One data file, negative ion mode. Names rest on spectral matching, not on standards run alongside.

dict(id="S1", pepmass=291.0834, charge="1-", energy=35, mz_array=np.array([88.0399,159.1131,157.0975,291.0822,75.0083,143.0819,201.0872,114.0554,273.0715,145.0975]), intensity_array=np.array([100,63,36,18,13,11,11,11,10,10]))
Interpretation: [M-H]-, C10H16N2O8, O=C(O)CN(CCN(CC(=O)O)CC(=O)O)CC(=O)O, EDTA [level 2]. Belongs to Carboxylic acids and derivatives. RT 77 s.
Fragment ions: m/z 291.0822 C10H15N2O8- (precursor); m/z 273.0715 C10H13N2O7- (loss of H2O); m/z 201.0872 C8H13N2O4- (loss of C2H2O4); m/z 159.1131 C7H15N2O2-; m/z 157.0975 C7H13N2O2-; m/z 145.0975 C6H13N2O2-; m/z 143.0819 C6H11N2O2-; m/z 114.0554 C5H8NO2-; m/z 88.0399 C3H6NO2-; m/z 75.0083 C2H3O3-

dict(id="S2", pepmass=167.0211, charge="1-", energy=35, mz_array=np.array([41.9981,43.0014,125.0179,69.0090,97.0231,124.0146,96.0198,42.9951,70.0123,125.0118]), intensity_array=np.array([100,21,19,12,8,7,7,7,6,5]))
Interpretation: Ion formula C5H3N4O3-; adduct and structure open. May be an in-source fragment. Estimated probability 1.00. RT 89 s.
Fragment ions: m/z 124.0146 C4H2N3O2- (loss of HNCO); m/z 96.0198 C3H2N3O- (loss of C2HNO2); m/z 69.0090 C2HN2O- (loss of C3H2N2O2); m/z 41.9981 CNO-

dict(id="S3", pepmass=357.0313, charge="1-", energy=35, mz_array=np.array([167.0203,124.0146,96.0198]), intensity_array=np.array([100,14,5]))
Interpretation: Ion formula C10H6N8NaO6-; adduct and structure open. Another ion of the same compound would help confirm this. Estimated probability 0.96. RT 89 s.
Fragment ions: m/z 167.0203 C5H3N4O3-; m/z 124.0146 C4H2N3O2-; m/z 96.0198 C3H2N3O-

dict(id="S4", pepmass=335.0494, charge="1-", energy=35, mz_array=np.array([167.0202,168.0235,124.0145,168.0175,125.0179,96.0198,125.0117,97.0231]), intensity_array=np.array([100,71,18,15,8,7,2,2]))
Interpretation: Ion formula C10H7N8O6-; adduct and structure open. Likely class: Imidazopyrimidines. Estimated probability 0.98. RT 89 s.
Fragment ions: m/z 168.0175 C6H4N2O4-•; m/z 167.0202 C5H3N4O3-; m/z 124.0145 C4H2N3O2-; m/z 96.0198 C3H2N3O-

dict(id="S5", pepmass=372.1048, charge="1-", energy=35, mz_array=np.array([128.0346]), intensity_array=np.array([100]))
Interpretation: C14H18N3O9- fits the precursor and fragments; [M-H]- of C14H19N3O9. Structure not assigned. RT 100 s.
Fragment ions: m/z 128.0346 C5H6NO3-

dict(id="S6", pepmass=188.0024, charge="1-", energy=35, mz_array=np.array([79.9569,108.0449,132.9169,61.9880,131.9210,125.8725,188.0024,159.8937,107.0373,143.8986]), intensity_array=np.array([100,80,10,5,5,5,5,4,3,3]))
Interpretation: C6H6NO4S-; most likely C6H7NO4S as [M-H]-. No structure assigned. Estimated probability 0.97. RT 143 s.
Chance of each structure for C6H7NO4S [M-H]-: (3-aminophenyl) hydrogen sulfate, Nc1cccc(OS(=O)(=O)O)c1: 0.04; 4-aminophenyl hydrogen sulfate, Nc1ccc(OS(=O)(=O)O)cc1: 0.04; 2-Aminophenyl sulfate, Nc1ccccc1OS(=O)(=O)O: 0.04; other: 0.88
Fragment ions: m/z 188.0024 C6H6NO4S- (precursor); m/z 108.0449 C6H6NO- (loss of SO3)

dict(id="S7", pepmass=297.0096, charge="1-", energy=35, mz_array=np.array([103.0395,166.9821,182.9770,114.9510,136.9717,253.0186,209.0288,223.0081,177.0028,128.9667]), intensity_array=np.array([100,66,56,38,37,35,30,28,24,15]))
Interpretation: Ion C8H9O12-; neutral C8H10O12, RDBE 4; structure open. RT 156 s.
Fragment ions: m/z 253.0186 C7H9O10- (loss of CO2); m/z 223.0081 C6H7O9- (loss of C2H2O3); m/z 209.0288 C6H9O8- (loss of C2O4); m/z 182.9770 C3H3O9-; m/z 177.0028 C5H5O7-; m/z 166.9821 C3H3O8-; m/z 136.9717 C2HO7-; m/z 103.0395 C4H7O3-

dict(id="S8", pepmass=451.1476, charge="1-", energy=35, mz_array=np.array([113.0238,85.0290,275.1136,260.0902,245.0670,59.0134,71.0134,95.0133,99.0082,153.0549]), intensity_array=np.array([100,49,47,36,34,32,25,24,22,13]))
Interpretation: C19H23N4O9-; most likely C19H24N4O9 as [M-H]-. No structure assigned. Likely class: Organooxygen compounds. Estimated probability 0.96. RT 313 s.
Chance of each structure for C19H24N4O9 [M-H]-: COc1cc(Cc2cnc(N)nc2N)cc(OC)c1OC1OC(C(=O)O)C(O)C(O)C1O (in silico): 0.09; COc1cc(Cc2cnc(N)nc2N)cc(OC2OC(C(=O)O)C(O)C(O)C2O)c1OC (in silico): 0.03; other: 0.88
Fragment ions: m/z 275.1136 C13H15N4O3-; m/z 260.0902 C12H12N4O3-•; m/z 245.0670 C11H9N4O3-; m/z 153.0549 C8H9O3-; m/z 113.0238 C5H5O3-; m/z 99.0082 C4H3O3-; m/z 95.0133 C5H3O2-; m/z 85.0290 C4H5O2-; m/z 71.0134 C3H3O2-; m/z 59.0134 C2H3O2-

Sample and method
Organism or sample type: Homo sapiens
Acquired on: Thermo Orbitrap Fusion Lumos Tribrid
Preparation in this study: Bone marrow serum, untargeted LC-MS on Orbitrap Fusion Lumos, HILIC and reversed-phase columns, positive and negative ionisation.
Sample: time: day 28 after CAR T infusion; method: reversed-phase negative; material: bone marrow serum; treatment: CD19 CAR T cell therapy; clinical group: leukemia, short-term responder to CD19 CAR T therapy
Title: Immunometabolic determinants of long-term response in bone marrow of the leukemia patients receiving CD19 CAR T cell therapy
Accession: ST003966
